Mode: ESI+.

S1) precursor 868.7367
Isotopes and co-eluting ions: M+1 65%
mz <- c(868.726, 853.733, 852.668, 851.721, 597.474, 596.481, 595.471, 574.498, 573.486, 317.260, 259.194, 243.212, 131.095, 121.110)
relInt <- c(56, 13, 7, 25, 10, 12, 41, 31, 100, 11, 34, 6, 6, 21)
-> The ion is C55H98NO6+. Estimated probability 0.98. Elutes at 8.0 min. Collision energy 20.
Annotated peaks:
595.471 = C39H63O4+
573.486 = C37H65O4+
243.212 = C18H27+

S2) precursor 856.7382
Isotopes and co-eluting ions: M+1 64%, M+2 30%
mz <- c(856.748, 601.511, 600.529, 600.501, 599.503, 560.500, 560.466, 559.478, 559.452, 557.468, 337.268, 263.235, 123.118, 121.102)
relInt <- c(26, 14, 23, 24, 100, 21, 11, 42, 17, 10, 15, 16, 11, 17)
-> The ion is C54H98NO6+. Estimated probability 0.97. Elutes at 8.0 min. Collision energy 20.
Annotated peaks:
856.748 = C54H98NO6+ (precursor)
600.501 = C38H66NO4+
599.503 = C39H67O4+
560.466 = C35H62NO4+
263.235 = C18H31O+
123.118 = C9H15+
121.102 = C9H13+

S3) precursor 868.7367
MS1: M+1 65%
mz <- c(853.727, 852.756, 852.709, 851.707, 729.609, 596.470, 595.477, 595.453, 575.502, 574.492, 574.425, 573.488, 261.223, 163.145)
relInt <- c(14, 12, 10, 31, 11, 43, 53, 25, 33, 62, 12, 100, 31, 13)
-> The ion is C55H98NO6+. Estimated probability 0.98. Elutes at 7.9 min. Collision energy 20.
Annotated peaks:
851.707 = C55H95O6+
729.609 = C46H81O6+
596.470 = C38H62NO4+
595.477 = C39H63O4+
575.502 = C37H67O4+
573.488 = C37H65O4+
261.223 = C18H29O+

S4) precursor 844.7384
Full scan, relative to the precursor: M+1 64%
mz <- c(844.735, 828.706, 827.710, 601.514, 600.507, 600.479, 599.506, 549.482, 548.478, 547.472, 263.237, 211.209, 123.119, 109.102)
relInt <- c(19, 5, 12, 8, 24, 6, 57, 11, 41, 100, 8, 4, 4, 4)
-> [M+NH4]+ of TG 50:4, C53H94O6 (rule-based lipid annotation). Only the total of carbons and double bonds is known. Elutes at 8.0 min. Collision energy 20.
Annotated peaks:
844.735 = C53H98NO6+ (precursor)
828.706 = C52H94NO6+
827.710 = C53H95O6+
601.514 = C39H69O4+
599.506 = C39H67O4+
547.472 = C35H63O4+
263.237 = C18H31O+
109.102 = C8H13+

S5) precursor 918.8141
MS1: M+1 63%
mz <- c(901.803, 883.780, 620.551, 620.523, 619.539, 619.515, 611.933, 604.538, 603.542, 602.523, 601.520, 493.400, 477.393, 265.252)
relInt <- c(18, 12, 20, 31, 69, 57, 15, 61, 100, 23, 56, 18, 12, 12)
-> The ion is C57H108NO7+. Likely class: Glycerolipids. Estimated probability 0.96. Elutes at 8.0 min. Collision energy 20.
Annotated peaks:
883.780 = C57H103O6+
620.551 = C35H74NO7+
620.523 = C38H70NO5+
601.520 = C39H69O4+
493.400 = C34H53O2+
477.393 = C30H53O4+
265.252 = C18H33O+

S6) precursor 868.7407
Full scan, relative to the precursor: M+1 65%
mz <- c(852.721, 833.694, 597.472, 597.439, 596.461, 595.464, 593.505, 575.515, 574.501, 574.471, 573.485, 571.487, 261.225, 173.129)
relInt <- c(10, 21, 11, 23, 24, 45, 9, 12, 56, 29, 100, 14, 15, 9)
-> The ion is C55H98NO6+. Estimated probability 0.96. Elutes at 7.9 min. Collision energy 20.
Annotated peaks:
575.515 = C41H67O+
574.501 = C33H68NO6+
573.485 = C37H65O4+

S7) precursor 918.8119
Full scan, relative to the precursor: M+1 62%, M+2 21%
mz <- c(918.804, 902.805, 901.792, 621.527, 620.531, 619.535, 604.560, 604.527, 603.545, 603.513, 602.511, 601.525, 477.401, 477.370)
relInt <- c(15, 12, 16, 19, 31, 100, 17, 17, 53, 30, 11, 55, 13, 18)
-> The ion is C57H108NO7+. Estimated probability 0.94. Elutes at 8.0 min. Collision energy 20.
Annotated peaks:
918.804 = C57H108NO7+ (precursor)
901.792 = C57H105O7+
619.535 = C39H71O5+
477.370 = C33H49O2+

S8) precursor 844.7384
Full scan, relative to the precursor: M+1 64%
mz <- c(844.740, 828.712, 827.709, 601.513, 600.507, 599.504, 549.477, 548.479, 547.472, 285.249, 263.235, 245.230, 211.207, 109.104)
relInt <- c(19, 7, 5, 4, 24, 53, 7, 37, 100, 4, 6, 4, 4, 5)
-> triacylglycerol; TG 50:4; C53H94O6; [M+NH4]+. Only the total of carbons and double bonds is known. Elutes at 8.0 min. Collision energy 20.
Annotated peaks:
844.740 = C53H98NO6+ (precursor)
828.712 = C52H94NO6+
827.709 = C53H95O6+
599.504 = C39H67O4+
547.472 = C35H63O4+
263.235 = C18H31O+
211.207 = C14H27O+

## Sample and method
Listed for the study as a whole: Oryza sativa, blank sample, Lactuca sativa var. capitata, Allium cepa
Acquired on: Waters Xevo G2 Q-Tof
Sample metadata: cultivar: Gohyakumangoku; organism: Oryza sativa; tissue: caryopsis
Title: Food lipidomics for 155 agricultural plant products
